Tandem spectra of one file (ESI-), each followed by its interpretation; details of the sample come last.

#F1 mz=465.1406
#1 59.014[2.4]
#2 87.009[2.0]
#3 93.034[14.4] = C6H5O-
#4 111.045[7.4] = C6H7O2-
#5 134.037[27.4] = C8H6O2-•
#6 149.061[63.1] = C9H9O2-
#7 151.040[7.5] = C8H7O3-
#8 155.035[6.6] = C7H7O4-
#9 173.045[25.7] = C7H9O5-
#10 188.085[2.0]
#11 191.057[10.5] = C7H11O6-
#12 193.051[33.5] = C10H9O4-
#13 217.087[2.1]
#14 232.074[8.0]
#15 247.098[11.7] = C14H15O4-
#16 291.088[100.0] = C15H15O6-
#17 367.104[2.5]
#18 465.140[51.1] = precursor
ID: The ion is C22H25O11-. Class: Organooxygen compounds. Energy setting: 27.5.

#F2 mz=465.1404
#1 67.019[3.3]
#2 71.014[2.1]
#3 85.030[2.0]
#4 87.009[8.0] = C3H3O3-
#5 93.034[24.1] = C6H5O-
#6 111.045[5.2] = C6H7O2-
#7 134.037[3.8]
#8 149.061[5.4] = C9H9O2-
#9 165.056[3.0]
#10 173.045[28.2] = C7H9O5-
#11 191.056[100.0] = C7H11O6-
#12 193.050[4.8] = C10H9O4-
#13 204.043[2.8]
#14 219.067[3.5]
#15 291.087[6.9] = C15H15O6-
#16 329.140[4.1] = C19H21O5-
#17 367.103[11.3] = C17H19O9- loss of C5H6O2
#18 465.138[47.8] = precursor
ID: Likely formula C22H26O11 ([M-H]-, ion C22H25O11-). Energy setting: 27.5.

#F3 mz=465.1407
#1 59.014[7.7] = C2H3O2-
#2 67.019[3.9]
#3 71.014[5.3] = C3H3O2-
#4 87.009[9.0] = C3H3O3-
#5 93.034[36.3] = C6H5O-
#6 111.045[10.4] = C6H7O2-
#7 113.024[4.1] = C5H5O3-
#8 134.038[12.8] = C8H6O2-•
#9 149.061[16.5] = C9H9O2-
#10 155.035[7.0] = C7H7O4-
#11 173.046[100.0] = C7H9O5-
#12 191.056[9.1] = C7H11O6-
#13 193.051[22.5] = C10H9O4-
#14 229.051[4.9] = C13H9O4-
#15 291.054[4.6]
#16 291.088[32.0] = C15H15O6-
#17 405.215[3.7]
#18 465.142[49.9] = precursor
ID: The ion is C22H25O11-. Energy setting: 27.5.

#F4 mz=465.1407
#1 93.034[5.2] = C6H5O-
#2 111.045[3.5]
#3 134.038[31.9] = C8H6O2-•
#4 149.061[61.0] = C9H9O2-
#5 151.040[8.1] = C8H7O3-
#6 155.035[6.8] = C7H7O4-
#7 173.046[14.9] = C7H9O5-
#8 188.085[3.0]
#9 191.057[4.3] = C7H11O6-
#10 193.050[28.2] = C10H9O4-
#11 232.074[9.2]
#12 247.098[5.5] = C14H15O4-
#13 291.088[100.0] = C15H15O6-
#14 465.141[47.0] = precursor
ID: Likely formula C22H26O11 ([M-H]-, ion C22H25O11-). Energy setting: 27.5.

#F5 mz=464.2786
#1 78.959[9.1] = O3P-
#2 140.012[5.0] = C2H7NO4P-
#3 196.038[7.9] = C5H11NO5P-
#4 267.233[100.0] = C17H31O2-
#5 464.279[51.9] = precursor
ID: [M-H]- of LPE 17:1, C22H44NO7P (rule-based lipid annotation). The chain is known only by its carbons and double bonds. Energy setting: 27.5.

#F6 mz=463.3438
#1 59.014[18.6] = C2H3O2-
#2 86.866[1.1]
#3 90.070[1.1]
#4 107.050[11.3] = C7H7O-
#5 141.092[2.0] = C8H13O2-
#6 152.995[1.9]
#7 291.271[2.0] = C20H35O-
#8 359.331[2.9] = C25H43O-
#9 383.333[2.8] = C27H43O- loss of CH4O4
#10 399.328[11.8] = C27H43O2- loss of CH2O2 + H2O
#11 401.342[20.2] = C27H45O2- loss of CH2O3
#12 403.323[17.4] = C26H43O3- loss of C2H4O2
#13 419.353[1.5] = C27H47O3- loss of CO2
#14 451.685[1.5]
#15 463.344[100.0] = precursor
ID: The ion is C28H47O5-. Energy setting: 27.5.

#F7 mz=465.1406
#1 59.014[2.7]
#2 67.019[2.4]
#3 71.014[3.2]
#4 87.009[2.7]
#5 93.034[21.8] = C6H5O-
#6 111.045[6.1] = C6H7O2-
#7 134.037[6.0]
#8 137.024[4.6] = C7H5O3-
#9 149.061[9.9] = C9H9O2-
#10 155.035[4.8] = C7H7O4-
#11 173.045[100.0] = C7H9O5-
#12 191.056[39.7] = C7H11O6-
#13 193.050[5.9] = C10H9O4-
#14 247.097[2.3]
#15 291.088[16.4] = C15H15O6-
#16 367.104[5.0] = C17H19O9- loss of C5H6O2
#17 465.140[29.8] = precursor
ID: Likely formula C22H26O11 ([M-H]-, ion C22H25O11-). Class: Organooxygen compounds. Energy setting: 27.5.

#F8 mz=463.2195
#1 59.014[17.2] = C2H3O2-
#2 71.014[28.2] = C3H3O2-
#3 73.029[14.1] = C3H5O2-
#4 83.014[3.1] = C4H3O2-
#5 85.029[10.2] = C4H5O2-
#6 89.024[6.8] = C3H5O3-
#7 96.970[1.6]
#8 97.029[1.3] = C5H5O2-
#9 99.009[6.2] = C4H3O3-
#10 101.024[31.6] = C4H5O3-
#11 103.004[9.0] = C3H3O4-
#12 113.024[18.5] = C5H5O3-
#13 125.025[4.3] = C6H5O3-
#14 143.035[1.4] = C6H7O4-
#15 159.030[3.4] = C6H7O5-
#16 161.045[19.0] = C6H9O5-
#17 331.177[10.3] = C16H27O7-
#18 463.219[100.0] = precursor
ID: Likely formula C21H36O11 ([M-H]-, ion C21H35O11-). Class: Prenol lipids. Energy setting: 27.5.

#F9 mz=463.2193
#1 59.014[100.0] = C2H3O2-
#2 71.014[21.8] = C3H3O2-
#3 72.993[3.5]
#4 73.029[5.0] = C3H5O2-
#5 85.030[7.1] = C4H5O2-
#6 89.024[23.4] = C3H5O3-
#7 97.029[22.1] = C5H5O2-
#8 99.009[11.1] = C4H3O3-
#9 101.024[26.6] = C4H5O3-
#10 113.024[15.4] = C5H5O3-
#11 119.035[7.1] = C4H7O4-
#12 161.046[6.6] = C6H9O5-
#13 301.203[5.8] = C16H29O5-
#14 331.178[7.1]
#15 343.141[6.7] = C16H23O8-
#16 463.216[47.9] = precursor
ID: The ion is C21H35O11-. Energy setting: 27.5.

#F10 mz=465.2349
#1 59.014[100.0] = C2H3O2-
#2 71.014[22.6] = C3H3O2-
#3 73.029[4.7] = C3H5O2-
#4 83.014[2.3]
#5 85.029[6.6] = C4H5O2-
#6 87.009[2.3]
#7 89.024[9.9] = C3H5O3-
#8 99.009[3.4]
#9 101.024[24.2] = C4H5O3-
#10 113.024[15.0] = C5H5O3-
#11 119.035[3.1]
#12 161.046[9.0] = C6H9O5-
#13 164.047[2.4]
#14 243.161[3.4]
#15 307.177[20.4] = C14H27O7-
#16 354.687[2.4]
#17 387.203[45.4] = C19H31O8- loss of C2H6O3
#18 405.214[36.7] = C19H33O9- loss of C2H4O2
ID: The ion is C21H37O11-. Energy setting: 27.5.

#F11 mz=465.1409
#1 67.019[2.0]
#2 93.034[14.5] = C6H5O-
#3 111.045[3.9]
#4 134.037[6.4]
#5 137.025[3.8]
#6 149.061[10.3] = C9H9O2-
#7 155.035[5.2] = C7H7O4-
#8 173.046[100.0] = C7H9O5-
#9 191.056[2.5]
#10 193.051[5.0] = C10H9O4-
#11 291.088[13.6] = C15H15O6-
#12 465.141[15.4] = precursor
ID: Likely formula C22H26O11 ([M-H]-, ion C22H25O11-). Energy setting: 27.5.

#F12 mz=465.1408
#1 59.014[9.8] = C2H3O2-
#2 93.034[6.6] = C6H5O-
#3 111.045[6.0] = C6H7O2-
#4 134.037[41.4] = C8H6O2-•
#5 149.061[24.9] = C9H9O2-
#6 155.035[6.5] = C7H7O4-
#7 173.046[26.3] = C7H9O5-
#8 185.061[29.0] = C12H9O2-
#9 188.085[16.4] = C12H12O2-•
#10 191.056[37.9] = C7H11O6-
#11 193.051[76.3] = C10H9O4-
#12 229.051[68.8] = C13H9O4-
#13 247.098[9.2] = C14H15O4-
#14 273.041[27.1] = C14H9O6-
#15 291.053[6.8]
#16 291.088[100.0] = C15H15O6-
#17 405.212[4.2]
#18 465.142[16.9] = precursor
ID: Likely formula C22H26O11 ([M-H]-, ion C22H25O11-). Energy setting: 27.5.

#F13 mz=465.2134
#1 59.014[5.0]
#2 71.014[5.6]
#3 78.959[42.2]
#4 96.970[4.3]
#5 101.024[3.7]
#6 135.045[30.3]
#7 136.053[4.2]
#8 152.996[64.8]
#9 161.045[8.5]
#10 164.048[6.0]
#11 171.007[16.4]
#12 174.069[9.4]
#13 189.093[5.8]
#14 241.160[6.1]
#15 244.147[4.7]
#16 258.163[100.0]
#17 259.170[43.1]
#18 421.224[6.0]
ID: No confident match or formula. Energy setting: 27.5.

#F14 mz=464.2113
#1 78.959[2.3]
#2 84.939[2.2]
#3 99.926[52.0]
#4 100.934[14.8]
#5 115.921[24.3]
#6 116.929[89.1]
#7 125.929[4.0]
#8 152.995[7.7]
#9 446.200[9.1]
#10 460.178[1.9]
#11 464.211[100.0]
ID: No annotation. Energy setting: 27.5.

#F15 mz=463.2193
#1 59.014[57.0] = C2H3O2-
#2 71.014[74.9] = C3H3O2-
#3 73.029[21.7] = C3H5O2-
#4 83.014[10.0] = C4H3O2-
#5 85.029[27.1] = C4H5O2-
#6 89.024[47.1] = C3H5O3-
#7 99.009[14.5] = C4H3O3-
#8 101.024[58.9] = C4H5O3-
#9 113.024[33.5] = C5H5O3-
#10 119.035[9.5] = C4H7O4-
#11 131.035[5.6] = C5H7O4-
#12 149.046[7.2] = C5H9O5-
#13 159.030[2.8]
#14 161.046[17.9] = C6H9O5-
#15 167.035[3.3] = C8H7O4-
#16 191.057[3.3] = C7H11O6-
#17 331.177[68.7] = C16H27O7-
#18 463.219[100.0] = precursor
ID: Likely formula C21H36O11 ([M-H]-, ion C21H35O11-). Class: Prenol lipids. Energy setting: 27.5.

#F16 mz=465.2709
#1 59.014[45.8] = C2H3O2-
#2 71.014[10.2] = C3H3O2-
#3 73.029[3.9] = C3H5O2-
#4 83.014[1.6]
#5 85.029[8.3] = C4H5O2-
#6 89.024[3.4] = C3H5O3-
#7 99.008[1.2]
#8 101.024[14.8] = C4H5O3-
#9 113.024[5.4] = C5H5O3-
#10 115.040[1.1]
#11 119.050[1.3]
#12 161.046[1.1]
#13 163.041[1.1]
#14 173.045[3.7] = C7H9O5-
#15 280.073[1.0]
#16 303.216[1.0]
#17 447.260[1.6]
#18 465.271[100.0] = precursor
ID: The ion is C22H41O10-. Energy setting: 27.5.

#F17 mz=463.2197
#1 59.014[100.0] = C2H3O2-
#2 71.014[51.6] = C3H3O2-
#3 73.029[19.1] = C3H5O2-
#4 85.030[29.4] = C4H5O2-
#5 89.024[37.6] = C3H5O3-
#6 97.029[6.4] = C5H5O2-
#7 99.009[16.2] = C4H3O3-
#8 101.024[54.8] = C4H5O3-
#9 113.025[42.0] = C5H5O3-
#10 119.035[11.9] = C4H7O4-
#11 161.045[11.2] = C6H9O5-
#12 164.048[12.5] = C9H8O3-•
#13 259.191[4.9] = C14H27O4-
#14 289.167[12.8] = C14H25O6-
#15 301.203[19.9] = C16H29O5-
#16 403.196[89.1] = C19H31O9- loss of C2H4O2
#17 417.249[32.3]
#18 421.207[90.6] = C19H33O10- loss of C2H2O
ID: The ion is C21H35O11-. Energy setting: 27.5.

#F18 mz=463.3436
#1 123.045[9.5] = C7H7O2-
#2 136.053[18.5] = C8H8O2-•
#3 151.076[3.1]
#4 419.354[100.0] = C27H47O3- loss of CO2
#5 421.368[4.6]
ID: The ion is C28H47O5-. Energy setting: 27.5.

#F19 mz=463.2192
#1 57.035[2.9]
#2 59.014[100.0] = C2H3O2-
#3 71.014[25.4] = C3H3O2-
#4 73.029[3.4]
#5 85.030[2.9]
#6 87.008[2.5]
#7 89.024[34.7] = C3H5O3-
#8 101.024[25.6] = C4H5O3-
#9 113.024[17.1] = C5H5O3-
#10 119.035[8.7] = C4H7O4-
#11 161.046[6.7] = C6H9O5-
#12 165.092[3.1]
#13 179.056[20.5] = C6H11O6-
#14 291.840[2.0]
#15 403.197[11.8] = C19H31O9- loss of C2H4O2
#16 463.225[28.0]
ID: The ion is C21H35O11-. Energy setting: 27.5.

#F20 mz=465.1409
#1 85.029[2.7]
#2 93.034[3.1]
#3 111.045[5.1] = C6H7O2-
#4 134.037[31.2] = C8H6O2-•
#5 149.061[59.5] = C9H9O2-
#6 151.040[8.0] = C8H7O3-
#7 155.035[5.5] = C7H7O4-
#8 173.045[16.3] = C7H9O5-
#9 188.085[2.9]
#10 191.056[3.4]
#11 193.051[31.8] = C10H9O4-
#12 217.087[2.3]
#13 232.074[8.3]
#14 247.098[7.9] = C14H15O4-
#15 291.088[100.0] = C15H15O6-
#16 367.104[2.6]
#17 465.141[37.0] = precursor
ID: Likely formula C22H26O11 ([M-H]-, ion C22H25O11-). Energy setting: 27.5.

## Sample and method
Organism listed for the study: Coptis chinensis
MS platform: Q Exactive
Data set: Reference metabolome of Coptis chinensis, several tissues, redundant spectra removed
